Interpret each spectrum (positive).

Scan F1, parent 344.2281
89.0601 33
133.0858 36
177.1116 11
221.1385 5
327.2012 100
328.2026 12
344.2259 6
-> Best structure, with high confidence: heptaethylene glycol, OCCOCCOCCOCCOCCOCCOCCO (C14H30O8, [M+NH4]+). Likely class: Organooxygen compounds. Retention time: 2.3 min.
Candidates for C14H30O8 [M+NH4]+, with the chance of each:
  heptaethylene glycol, OCCOCCOCCOCCOCCOCCOCCO (97%)
  other (3%)

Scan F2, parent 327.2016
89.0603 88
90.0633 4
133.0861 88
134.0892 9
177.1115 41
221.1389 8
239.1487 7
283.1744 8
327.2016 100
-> Ion formula C14H31O8+; adduct and structure open. Likely class: Organooxygen compounds. Retention time: 2.3 min.

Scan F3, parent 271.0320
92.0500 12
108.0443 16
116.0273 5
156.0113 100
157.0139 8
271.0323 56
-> Level 2: sulfamethizole | C9H10N4O2S2 | [M+H]+ | Cc1nnc(NS(=O)(=O)c2ccc(N)cc2)s1. (Benzenoids > Benzene and substituted derivatives). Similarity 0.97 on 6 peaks. Retention time: 2.5 min.

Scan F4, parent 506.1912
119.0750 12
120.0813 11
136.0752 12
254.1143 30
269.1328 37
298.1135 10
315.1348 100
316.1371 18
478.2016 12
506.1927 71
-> Ion C27H28N3O7+, likely [M+H]+ of C27H27N3O7; structure open. Retention time: 2.5 min.
Candidates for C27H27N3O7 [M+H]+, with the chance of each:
  NC1Cc2ccc(O)c(c2)Oc2ccc(cc2)CC(C(=O)O)NC(=O)C(Cc2ccc(O)cc2)NC1=O (in silico) (14%)
  NC1Cc2ccc(cc2)Oc2cc(ccc2O)CC(C(=O)O)N=C(O)C(Cc2ccc(O)cc2)N=C1O (in silico) (3%)
  other (83%)

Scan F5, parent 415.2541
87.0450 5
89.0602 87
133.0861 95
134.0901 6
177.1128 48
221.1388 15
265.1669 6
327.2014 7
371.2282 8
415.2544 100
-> C18H38O10, seen as [M+H]+. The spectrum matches Nonaethylene glycol, OCCOCCOCCOCCOCCOCCOCCOCCOCCO (MSI level 2). Retention time: 2.6 min.

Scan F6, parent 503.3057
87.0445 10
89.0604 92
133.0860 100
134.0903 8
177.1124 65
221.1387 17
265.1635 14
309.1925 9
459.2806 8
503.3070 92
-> Putatively undecaethylene glycol (C22H46O12, [M+H]+): OCCOCCOCCOCCOCCOCCOCCOCCOCCOCCOCCO. Retention time: 2.8 min.

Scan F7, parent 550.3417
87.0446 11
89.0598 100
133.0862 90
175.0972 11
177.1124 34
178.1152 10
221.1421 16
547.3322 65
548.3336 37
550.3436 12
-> Ion C23H52NO13+, likely [M+NH4]+ of C23H48O13; structure open. Likely class: Organooxygen compounds. Retention time: 2.9 min.
Candidates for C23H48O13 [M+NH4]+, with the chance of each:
  OCCOCCOCCOCCOCCOCCOCCOCCOCCOCCOCCOCO (in silico) (6%)
  OCCOCCOCCOCCOCCOCCOCCOCCOCCOCCOCC(O)CO (in silico) (5%)
  other (89%)

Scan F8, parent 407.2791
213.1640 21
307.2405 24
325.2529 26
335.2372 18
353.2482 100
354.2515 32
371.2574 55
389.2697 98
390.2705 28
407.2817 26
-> Tentative: 3-alpha-7-beta-12-keto (C24H38O5, [M+H]+), CC(CCC(=O)O)C1CCC2C3C(O)CC4CC(O)CCC4(C)C3CC(=O)C12C, or a close isomer. Class: Steroids and steroid derivatives. Retention time: 3.9 min.

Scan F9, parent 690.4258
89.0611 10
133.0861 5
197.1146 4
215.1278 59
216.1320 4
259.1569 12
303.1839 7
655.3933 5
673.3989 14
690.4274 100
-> Ion formula C31H64NO15+; adduct and structure open. Retention time: 3.9 min.

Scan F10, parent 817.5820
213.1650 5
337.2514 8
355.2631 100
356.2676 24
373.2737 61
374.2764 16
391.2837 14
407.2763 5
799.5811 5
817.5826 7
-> Ion formula C48H81O10+; adduct and structure open. Likely class: Steroids and steroid derivatives. Retention time: 4.1 min.
Candidates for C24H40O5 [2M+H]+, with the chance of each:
  cholic acid, CC(CCC(=O)O)C1CCC2C3C(O)CC4CC(O)CCC4(C)C3CC(O)C12C (30%)
  other (70%)

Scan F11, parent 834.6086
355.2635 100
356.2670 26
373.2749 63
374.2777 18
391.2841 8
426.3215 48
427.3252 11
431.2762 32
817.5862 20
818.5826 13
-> Ion formula C48H84NO10+; adduct and structure open. Likely class: Steroids and steroid derivatives. Retention time: 4.7 min.

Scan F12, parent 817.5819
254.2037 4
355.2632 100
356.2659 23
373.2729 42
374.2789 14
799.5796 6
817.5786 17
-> Ion formula C48H81O10+; adduct and structure open. Likely class: Steroids and steroid derivatives. Retention time: 4.7 min.

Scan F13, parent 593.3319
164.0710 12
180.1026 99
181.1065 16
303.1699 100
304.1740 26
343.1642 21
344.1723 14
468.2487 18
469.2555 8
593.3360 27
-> Ion C33H45N4O6+, likely [M+H]+ of C33H44N4O6; structure open. Likely class: Tetrapyrroles and derivatives. Retention time: 4.8 min.
Candidates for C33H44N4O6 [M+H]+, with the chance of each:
  Urobilinogen, CCC1=C(C)C(Cc2[nH]c(Cc3[nH]c(CC4NC(=O)C(C)=C4CC)c(C)c3CCC(=O)O)c(CCC(=O)O)c2C)NC1=O (47%)
  CCC1=C(C)C(Cc2[nH]c(Cc3[nH]c(CC4NC(=O)C(CC)=C4C)c(C)c3CCC(=O)O)c(CCC(=O)O)c2C)NC1=O (14%)
  other (39%)

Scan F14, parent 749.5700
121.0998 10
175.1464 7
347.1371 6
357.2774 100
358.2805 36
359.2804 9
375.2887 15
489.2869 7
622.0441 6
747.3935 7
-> Ion formula C48H77O6+; adduct and structure open. Retention time: 4.8 min.

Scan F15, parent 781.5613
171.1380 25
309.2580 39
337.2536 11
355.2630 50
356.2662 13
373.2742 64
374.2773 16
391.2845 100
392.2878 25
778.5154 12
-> Ion formula C48H77O8+; adduct and structure open. Likely class: Steroids and steroid derivatives. Retention time: 5.1 min.

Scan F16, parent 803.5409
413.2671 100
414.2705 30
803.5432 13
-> Ion formula C48H76NaO8+; adduct and structure open. Likely class: Steroids and steroid derivatives. Retention time: 5.1 min.

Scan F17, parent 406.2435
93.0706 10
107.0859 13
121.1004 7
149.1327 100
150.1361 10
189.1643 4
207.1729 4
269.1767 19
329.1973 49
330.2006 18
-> Ion C19H36NO8+, likely [M+NH4]+ of C19H32O8; structure open. Likely class: Carboxylic acids and derivatives. Retention time: 5.2 min.

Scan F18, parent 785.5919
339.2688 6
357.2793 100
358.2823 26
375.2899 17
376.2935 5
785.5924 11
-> Ion formula C48H81O8+; adduct and structure open. Likely class: Steroids and steroid derivatives. Retention time: 5.4 min.

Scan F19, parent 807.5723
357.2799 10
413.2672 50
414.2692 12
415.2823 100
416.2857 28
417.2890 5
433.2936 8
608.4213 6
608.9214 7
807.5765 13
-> Ion formula C48H80NaO8+; adduct and structure open. Likely class: Steroids and steroid derivatives. Retention time: 5.4 min.

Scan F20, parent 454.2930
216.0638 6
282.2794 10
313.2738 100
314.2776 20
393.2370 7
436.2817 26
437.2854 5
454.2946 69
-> LPE 16:0, C21H44NO7P, [M+H]+; lysophosphatidylethanolamine by its class-specific fragments. Retention time: 5.8 min.

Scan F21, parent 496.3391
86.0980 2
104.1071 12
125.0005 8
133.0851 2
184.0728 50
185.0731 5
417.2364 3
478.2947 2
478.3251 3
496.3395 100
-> [M+H]+ of LPC 16:0, C24H50NO7P (rule-based lipid annotation). Retention time: 5.8 min.

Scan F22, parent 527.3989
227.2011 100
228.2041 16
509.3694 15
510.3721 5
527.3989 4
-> No annotation. Retention time: 6.3 min.

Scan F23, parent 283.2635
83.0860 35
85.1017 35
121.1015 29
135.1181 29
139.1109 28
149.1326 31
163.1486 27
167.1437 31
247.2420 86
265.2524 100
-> Ion formula C18H35O2+; adduct and structure open. Retention time: 6.5 min.

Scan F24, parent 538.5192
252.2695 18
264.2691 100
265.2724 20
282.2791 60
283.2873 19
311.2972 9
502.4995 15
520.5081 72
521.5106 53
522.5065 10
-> Cer 18:1;O2/16:0, C34H67NO3, [M+H]+; ceramide by its class-specific fragments. Retention time: 9.9 min.

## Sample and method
Organism or sample type: Homo sapiens
MS platform: maXis impact HD
Method: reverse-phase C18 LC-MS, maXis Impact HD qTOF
Material: stool (fecal swab)
Extract: 90% ethanol-water
Dataset: American Gut Phase 1 - Metabolomics
Tags: human, stool, fecal, metabolome
